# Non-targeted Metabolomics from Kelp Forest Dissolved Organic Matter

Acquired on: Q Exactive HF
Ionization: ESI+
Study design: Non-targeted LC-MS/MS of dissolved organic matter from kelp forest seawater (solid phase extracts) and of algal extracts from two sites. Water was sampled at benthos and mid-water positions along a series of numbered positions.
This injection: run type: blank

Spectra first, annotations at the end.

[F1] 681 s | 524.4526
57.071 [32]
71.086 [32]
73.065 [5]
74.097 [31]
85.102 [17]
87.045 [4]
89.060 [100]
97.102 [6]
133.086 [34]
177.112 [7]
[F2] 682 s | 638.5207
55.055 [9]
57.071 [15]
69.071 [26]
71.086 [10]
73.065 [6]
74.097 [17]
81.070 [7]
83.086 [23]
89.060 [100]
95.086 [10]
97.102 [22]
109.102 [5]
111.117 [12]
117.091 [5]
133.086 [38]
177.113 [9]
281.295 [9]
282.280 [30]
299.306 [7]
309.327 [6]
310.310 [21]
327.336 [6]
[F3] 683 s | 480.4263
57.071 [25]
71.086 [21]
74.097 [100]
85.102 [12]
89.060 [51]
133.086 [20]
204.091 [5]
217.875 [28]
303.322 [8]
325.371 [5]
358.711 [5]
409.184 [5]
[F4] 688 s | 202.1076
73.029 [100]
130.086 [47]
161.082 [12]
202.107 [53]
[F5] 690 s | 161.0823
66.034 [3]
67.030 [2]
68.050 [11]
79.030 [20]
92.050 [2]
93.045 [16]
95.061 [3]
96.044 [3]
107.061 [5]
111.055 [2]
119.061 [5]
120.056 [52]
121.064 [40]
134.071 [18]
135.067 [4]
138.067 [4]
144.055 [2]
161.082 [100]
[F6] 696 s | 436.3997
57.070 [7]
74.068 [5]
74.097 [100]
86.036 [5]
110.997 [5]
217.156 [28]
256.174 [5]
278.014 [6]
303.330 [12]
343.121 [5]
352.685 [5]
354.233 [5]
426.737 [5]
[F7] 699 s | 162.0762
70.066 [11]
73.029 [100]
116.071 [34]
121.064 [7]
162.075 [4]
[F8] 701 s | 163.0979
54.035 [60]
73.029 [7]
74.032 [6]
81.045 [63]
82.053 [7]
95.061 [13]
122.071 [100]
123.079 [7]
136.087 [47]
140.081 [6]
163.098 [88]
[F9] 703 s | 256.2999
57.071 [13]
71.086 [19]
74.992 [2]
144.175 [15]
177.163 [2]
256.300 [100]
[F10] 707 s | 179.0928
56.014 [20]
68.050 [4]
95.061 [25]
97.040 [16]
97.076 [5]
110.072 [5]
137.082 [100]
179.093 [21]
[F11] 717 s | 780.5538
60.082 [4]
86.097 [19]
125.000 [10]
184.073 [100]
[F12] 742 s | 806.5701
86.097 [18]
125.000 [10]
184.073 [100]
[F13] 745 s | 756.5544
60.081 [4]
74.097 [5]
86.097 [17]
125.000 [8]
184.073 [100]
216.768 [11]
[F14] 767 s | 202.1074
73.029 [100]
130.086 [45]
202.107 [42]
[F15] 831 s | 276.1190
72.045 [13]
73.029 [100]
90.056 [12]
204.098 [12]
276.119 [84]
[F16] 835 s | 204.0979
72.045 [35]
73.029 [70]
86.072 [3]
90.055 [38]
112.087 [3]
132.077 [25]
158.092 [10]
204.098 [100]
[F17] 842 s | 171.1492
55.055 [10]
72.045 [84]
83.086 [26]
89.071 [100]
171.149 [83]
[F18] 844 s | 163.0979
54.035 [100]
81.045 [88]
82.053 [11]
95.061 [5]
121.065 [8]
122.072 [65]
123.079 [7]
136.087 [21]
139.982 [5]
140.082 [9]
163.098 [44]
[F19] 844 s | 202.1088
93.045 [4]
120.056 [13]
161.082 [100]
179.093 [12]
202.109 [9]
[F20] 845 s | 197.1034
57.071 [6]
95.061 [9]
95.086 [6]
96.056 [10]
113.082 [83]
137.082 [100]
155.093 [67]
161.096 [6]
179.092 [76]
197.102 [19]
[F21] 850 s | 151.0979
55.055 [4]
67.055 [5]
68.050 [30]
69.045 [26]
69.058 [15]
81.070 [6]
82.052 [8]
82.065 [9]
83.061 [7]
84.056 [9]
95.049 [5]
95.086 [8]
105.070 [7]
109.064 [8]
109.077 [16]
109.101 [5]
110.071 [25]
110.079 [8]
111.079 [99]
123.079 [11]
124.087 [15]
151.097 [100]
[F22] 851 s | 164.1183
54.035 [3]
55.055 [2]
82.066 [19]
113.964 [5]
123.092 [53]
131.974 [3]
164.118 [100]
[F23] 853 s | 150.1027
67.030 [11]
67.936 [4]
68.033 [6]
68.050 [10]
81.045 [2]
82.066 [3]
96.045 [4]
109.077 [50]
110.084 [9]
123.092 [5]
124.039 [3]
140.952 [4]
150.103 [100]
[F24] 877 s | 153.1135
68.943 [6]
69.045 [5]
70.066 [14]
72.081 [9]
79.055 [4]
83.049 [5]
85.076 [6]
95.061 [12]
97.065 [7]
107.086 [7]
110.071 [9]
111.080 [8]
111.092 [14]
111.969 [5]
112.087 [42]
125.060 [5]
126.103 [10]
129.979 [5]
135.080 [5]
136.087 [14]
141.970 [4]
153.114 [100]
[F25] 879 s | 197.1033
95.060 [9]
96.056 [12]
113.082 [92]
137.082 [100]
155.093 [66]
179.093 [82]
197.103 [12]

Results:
F1 (524.4526): Composition C28H62NO7+; not identified further. Class: Organooxygen compounds.
Peaks:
- 97.102 C7H13+
- 87.045 C4H7O2+
- 85.102 C6H13+
- 73.065 C4H9O+
- 71.086 C5H11+
- 57.071 C4H9+
F2 (638.5207): Composition C34H72NO9+; not identified further.
Peaks:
- 282.280 C18H36NO+
- 117.091 C6H13O2+
- 111.117 C8H15+
- 109.102 C8H13+
- 97.102 C7H13+
- 95.086 C7H11+
- 83.086 C6H11+
- 81.070 C6H9+
- 73.065 C4H9O+
- 71.086 C5H11+
- 69.071 C5H9+
- 57.071 C4H9+
- 55.055 C4H7+
F3 (480.4263): Composition C26H58NO6+; not identified further. Class: Organooxygen compounds.
Peaks:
- 85.102 C6H13+
- 71.086 C5H11+
- 57.071 C4H9+
F4 (202.1076): Composition C9H16NO4+; not identified further. Class: Carboxylic acids and derivatives.
Peaks:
- 202.107 C9H16NO4+ precursor
- 161.082 C7H13O4+ (C2H3N lost)
- 130.086 C6H12NO2+ (C3H4O2 lost)
- 73.029 C3H5O2+
F5 (161.0823): Composition C8H9N4+; not identified further.
Peaks:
- 161.082 C8H9N4+ precursor
- 144.055 C8H6N3+ (NH3 lost)
- 135.067 C6H7N4+ (C2H2 lost)
- 134.071 C7H8N3+ (HCN lost)
- 121.064 C6H7N3+•
- 120.056 C6H6N3+ (C2H3N lost)
- 119.061 C7H7N2+ (CH2N2 lost)
- 107.061 C6H7N2+ (C2H2N2 lost)
- 95.061 C5H7N2+ (C3H2N2 lost)
- 93.045 C5H5N2+ (C3H4N2 lost)
- 92.050 C6H6N+ (C2H3N3 lost)
- 79.030 C4H3N2+ (C4H6N2 lost)
- 68.050 C4H6N+ (C4H3N3 lost)
- 67.030 C3H3N2+ (C5H6N2 lost)
- 66.034 C4H4N+ (C4H5N3 lost)
F6 (436.3997): Composition C24H54NO5+; not identified further. This ion alone may not settle the call.
Peaks:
- 74.097 C4H12N+
- 57.070 C4H9+
F7 (162.0762): Composition C6H12NO4+; not identified further.
Peaks:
- 162.075 C6H12NO4+ precursor
- 116.071 C5H10NO2+ (CH2O2 lost)
- 73.029 C3H5O2+ (C3H7NO2 lost)
- 70.066 C4H8N+ (C2H4O4 lost)
F8 (163.0979): Composition C8H11N4+; not identified further.
Peaks:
- 163.098 C8H11N4+ precursor
- 136.087 C7H10N3+ (HCN lost)
- 122.071 C6H8N3+ (C2H3N lost)
- 95.061 C5H7N2+ (C3H4N2 lost)
- 81.045 C4H5N2+ (C4H6N2 lost)
- 54.035 C3H4N+
F9 (256.2999): Composition C17H38N+; not identified further. Class: Organonitrogen compounds.
Peaks:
- 256.300 C17H38N+ precursor
- 144.175 C9H22N+
- 71.086 C5H11+
- 57.071 C4H9+
F10 (179.0928): Best ion formula, uncertain: C8H11N4O+.
Peaks:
- 179.093 C8H11N4O+ precursor
- 137.082 C6H9N4+ (C2H2O lost)
- 110.072 C5H8N3+ (C3H3NO lost)
- 97.076 C5H9N2+ (C3H2N2O lost)
- 97.040 C4H5N2O+ (C4H6N2 lost)
- 95.061 C5H7N2+ (C3H4N2O lost)
- 68.050 C4H6N+
- 56.014 C2H2NO+
F11 (780.5538): phosphatidylcholine; PC 36:5; C44H78NO8P; [M+H]+. Only the total of carbons and double bonds is known.
Peaks:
- 184.073 C5H15NO4P+
- 125.000 C2H6O4P+
- 86.097 C5H12N+
- 60.082 C3H10N+
F12 (806.5701): Level 3: PC 38:6 | C46H80NO8P | [M+H]+.
Peaks:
- 184.073 C5H15NO4P+
- 125.000 C2H6O4P+
- 86.097 C5H12N+
F13 (756.5544): PC 34:3, C42H78NO8P, [M+H]+; phosphatidylcholine by its class-specific fragments. Only the total of carbons and double bonds is known.
Peaks:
- 184.073 C5H15NO4P+
- 125.000 C2H6O4P+
- 86.097 C5H12N+
- 74.097 C4H12N+
- 60.081 C3H10N+
F14 (202.1074): Composition C9H16NO4+; not identified further.
Peaks:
- 202.107 C9H16NO4+ precursor
- 130.086 C6H12NO2+ (C3H4O2 lost)
- 73.029 C3H5O2+
F15 (276.1190): Composition C10H18N3O6+; not identified further.
Peaks:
- 276.119 C10H18N3O6+ precursor
- 204.098 C7H14N3O4+ (C3H4O2 lost)
- 90.056 C3H8NO2+
- 73.029 C3H5O2+
- 72.045 C3H6NO+
F16 (204.0979): Best ion formula, uncertain: C7H14N3O4+.
Peaks:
- 204.098 C7H14N3O4+ precursor
- 158.092 C6H12N3O2+ (CH2O2 lost)
- 132.077 C4H10N3O2+ (C3H4O2 lost)
- 112.087 C5H10N3+ (C2H4O4 lost)
- 90.055 C3H8NO2+
- 86.072 C3H8N3+
- 73.029 C3H5O2+
- 72.045 C3H6NO+
F17 (171.1492): Likely formula C9H18N2O ([M+H]+, ion C9H19N2O+).
Ranked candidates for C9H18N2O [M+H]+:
- 3-Cyclohexyl-1,1-dimethylurea, CN(C)C(=O)NC1CCCCC1 0.15
- none of these 0.85
Peaks:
- 171.149 C9H19N2O+ precursor
- 89.071 C3H9N2O+ (C6H10 lost)
- 83.086 C6H11+ (C3H8N2O lost)
- 72.045 C3H6NO+ (C6H13N lost)
- 55.055 C4H7+
F18 (163.0979): Composition C8H11N4+; not identified further.
Peaks:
- 163.098 C8H11N4+ precursor
- 136.087 C7H10N3+ (HCN lost)
- 122.072 C6H8N3+ (C2H3N lost)
- 95.061 C5H7N2+ (C3H4N2 lost)
- 81.045 C4H5N2+ (C4H6N2 lost)
- 54.035 C3H4N+
F19 (202.1088): Composition C10H12N5+; not identified further.
Peaks:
- 202.109 C10H12N5+ precursor
- 161.082 C8H9N4+ (C2H3N lost)
- 120.056 C6H6N3+ (C4H6N2 lost)
- 93.045 C5H5N2+
F20 (197.1034): Likely formula C8H12N4O2 ([M+H]+, ion C8H13N4O2+).
Peaks:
- 197.102 C8H13N4O2+ precursor
- 179.092 C8H11N4O+ (H2O lost)
- 155.093 C6H11N4O+ (C2H2O lost)
- 137.082 C6H9N4+ (C2H4O2 lost)
- 113.082 C4H9N4+ (C4H4O2 lost)
- 96.056 C4H6N3+
- 95.061 C5H7N2+
- 57.071 C4H9+
F21 (151.0979): Composition C7H11N4+; not identified further.
Peaks:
- 151.097 C7H11N4+ precursor
- 124.087 C6H10N3+ (HCN lost)
- 123.079 C6H9N3+•
- 110.071 C5H8N3+ (C2H3N lost)
- 109.077 C6H9N2+ (CH2N2 lost)
- 84.056 C3H6N3+ (C4H5N lost)
- 83.061 C4H7N2+ (C3H4N2 lost)
- 82.065 C5H8N+ (C2H3N3 lost)
- 69.045 C3H5N2+ (C4H6N2 lost)
- 68.050 C4H6N+ (C3H5N3 lost)
- 67.055 C5H7+ (C2H4N4 lost)
- 55.055 C4H7+ (C3H4N4 lost)
F22 (164.1183): Composition C9H14N3+; not identified further.
Peaks:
- 164.118 C9H14N3+ precursor
- 123.092 C7H11N2+ (C2H3N lost)
- 82.066 C5H8N+ (C4H6N2 lost)
- 55.055 C4H7+
- 54.035 C3H4N+
F23 (150.1027): Composition C8H12N3+; not identified further.
Peaks:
- 150.103 C8H12N3+ precursor
- 123.092 C7H11N2+ (HCN lost)
- 109.077 C6H9N2+ (C2H3N lost)
- 82.066 C5H8N+ (C3H4N2 lost)
- 81.045 C4H5N2+ (C4H7N lost)
- 68.050 C4H6N+ (C4H6N2 lost)
- 67.030 C3H3N2+ (C5H9N lost)
F24 (153.1135): Composition C7H13N4+; not identified further.
Peaks:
- 153.114 C7H13N4+ precursor
- 136.087 C7H10N3+ (NH3 lost)
- 135.080 C7H9N3+•
- 126.103 C6H12N3+ (HCN lost)
- 112.087 C5H10N3+ (C2H3N lost)
- 111.092 C6H11N2+ (CH2N2 lost)
- 110.071 C5H8N3+ (C2H5N lost)
- 95.061 C5H7N2+ (C2H6N2 lost)
- 85.076 C4H9N2+ (C3H4N2 lost)
- 72.081 C4H10N+ (C3H3N3 lost)
- 70.066 C4H8N+ (C3H5N3 lost)
- 69.045 C3H5N2+ (C4H8N2 lost)
F25 (197.1033): Likely formula C8H12N4O2 ([M+H]+, ion C8H13N4O2+).
Peaks:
- 197.103 C8H13N4O2+ precursor
- 179.093 C8H11N4O+ (H2O lost)
- 155.093 C6H11N4O+ (C2H2O lost)
- 137.082 C6H9N4+ (C2H4O2 lost)
- 113.082 C4H9N4+ (C4H4O2 lost)
- 96.056 C4H6N3+
- 95.060 C5H7N2+
